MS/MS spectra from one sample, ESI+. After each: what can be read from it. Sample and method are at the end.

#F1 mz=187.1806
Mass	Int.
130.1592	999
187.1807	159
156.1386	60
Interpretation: Ion C10H23N2O+, likely [M+H]+ of C10H22N2O; structure open. Eluted at 486 s.
Ranked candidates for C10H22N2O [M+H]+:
  1,1-dibutyl-3-methylurea, CCCCN(CCCC)C(=O)NC, p=0.31
  something else, p=0.69

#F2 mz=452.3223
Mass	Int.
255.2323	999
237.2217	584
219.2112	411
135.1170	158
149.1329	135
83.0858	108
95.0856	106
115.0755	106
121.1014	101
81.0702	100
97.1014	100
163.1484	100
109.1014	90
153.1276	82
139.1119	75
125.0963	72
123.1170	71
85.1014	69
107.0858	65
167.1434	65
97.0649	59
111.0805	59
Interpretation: Ion C22H46NO8+, likely [M+NH4]+ of C22H42O8; structure open. Eluted at 542 s.

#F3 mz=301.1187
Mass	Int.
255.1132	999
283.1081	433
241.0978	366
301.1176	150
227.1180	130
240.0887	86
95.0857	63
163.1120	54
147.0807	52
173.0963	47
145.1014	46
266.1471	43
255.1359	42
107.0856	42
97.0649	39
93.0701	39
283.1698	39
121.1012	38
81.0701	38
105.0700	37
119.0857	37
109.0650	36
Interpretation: Main product ions: 283.1081 C16H15N2O3+, 255.1132 C15H15N2O2+, 241.0978 C14H13N2O2+, 227.1180 C14H15N2O+, 147.0807 C10H11O+, 95.0857 C7H11+. Ion C16H17N2O4+, likely [M+H]+ of C16H16N2O4; structure open. Eluted at 365 s.
Ranked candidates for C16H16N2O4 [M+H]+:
  C=CC1=C(C)C(=CC2=C(C)C(=CCC(=O)O)C(=O)N2)NC1=O (in silico), p=0.05
  C=CC1=C(C)C(=O)NC1=CC1=C(C)C(=CCC(=O)O)C(=O)N1 (in silico), p=0.05
  something else, p=0.90

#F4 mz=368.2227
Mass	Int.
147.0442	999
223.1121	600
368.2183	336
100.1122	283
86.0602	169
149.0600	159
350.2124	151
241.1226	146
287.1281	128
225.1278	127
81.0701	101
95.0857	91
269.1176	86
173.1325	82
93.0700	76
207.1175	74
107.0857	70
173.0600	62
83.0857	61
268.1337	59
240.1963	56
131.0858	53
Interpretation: Fragment formulas: 223.1121 C16H15O+, 147.0442 C9H7O2+, 100.1122 C6H14N+. The ion is C23H30NO3+. Eluted at 598 s.

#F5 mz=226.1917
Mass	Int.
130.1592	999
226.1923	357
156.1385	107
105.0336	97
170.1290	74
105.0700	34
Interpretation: Assigned ions: 156.1385 C9H18NO+, 130.1592 C8H20N+, 105.0336 C7H5O+. Ion C12H24N3O+, likely [M+H]+ of C12H23N3O; structure open. Class: Organic carbonic acids and derivatives. Eluted at 505 s.
Ranked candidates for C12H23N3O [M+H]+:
  CCCCN(CCCC)C(=O)NCCC#N (in silico), p=0.11
  something else, p=0.89

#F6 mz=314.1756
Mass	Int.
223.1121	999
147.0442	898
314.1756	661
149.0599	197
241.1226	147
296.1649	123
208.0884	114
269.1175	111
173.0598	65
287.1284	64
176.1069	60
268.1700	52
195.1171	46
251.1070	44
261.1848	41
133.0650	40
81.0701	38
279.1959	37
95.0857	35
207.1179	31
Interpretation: The ion is C19H24NO3+. Eluted at 540 s.

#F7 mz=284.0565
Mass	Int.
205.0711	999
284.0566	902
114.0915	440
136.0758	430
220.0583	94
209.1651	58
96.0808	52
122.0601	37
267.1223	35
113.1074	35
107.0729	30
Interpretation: Ion C10H13F3NO3S+, likely [M+H]+ of C10H12F3NO3S; structure open. Eluted at 290 s.
Ranked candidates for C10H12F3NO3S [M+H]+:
  Cc1c(OCC(F)(F)F)ccnc1CS(C)(=O)=O, p=0.18
  something else, p=0.82

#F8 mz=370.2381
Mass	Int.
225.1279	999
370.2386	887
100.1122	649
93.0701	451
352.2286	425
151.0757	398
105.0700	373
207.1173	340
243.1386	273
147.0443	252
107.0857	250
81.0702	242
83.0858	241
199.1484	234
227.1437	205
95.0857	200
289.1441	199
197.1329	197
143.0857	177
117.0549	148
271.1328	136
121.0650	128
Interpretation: Main product ions: 225.1279 C16H17O+, 100.1122 C6H14N+. The ion is C23H32NO3+. Eluted at 608 s.

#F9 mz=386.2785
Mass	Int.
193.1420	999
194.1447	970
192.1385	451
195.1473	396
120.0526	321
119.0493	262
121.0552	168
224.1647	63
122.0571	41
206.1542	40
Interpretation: Unknown. Eluted at 478 s.

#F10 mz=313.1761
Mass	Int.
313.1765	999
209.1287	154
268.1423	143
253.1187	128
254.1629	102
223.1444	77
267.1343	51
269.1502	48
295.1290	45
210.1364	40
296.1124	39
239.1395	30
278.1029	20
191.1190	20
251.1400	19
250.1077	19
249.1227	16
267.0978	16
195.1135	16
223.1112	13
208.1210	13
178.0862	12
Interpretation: Best ion formula, uncertain: C15H25N2O5+. Eluted at 151 s.

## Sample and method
Source given for the study: environmental samples
Acquired on: Q Exactive
Preparation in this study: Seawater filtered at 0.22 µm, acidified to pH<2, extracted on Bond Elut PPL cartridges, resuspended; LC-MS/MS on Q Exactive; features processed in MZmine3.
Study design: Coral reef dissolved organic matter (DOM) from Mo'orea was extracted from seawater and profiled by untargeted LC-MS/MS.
Method: Q Exactive LC-MS/MS, PPL extract
Material: seawater DOM (PPL extract)
Setting: coral reef, Mo'orea
Dataset: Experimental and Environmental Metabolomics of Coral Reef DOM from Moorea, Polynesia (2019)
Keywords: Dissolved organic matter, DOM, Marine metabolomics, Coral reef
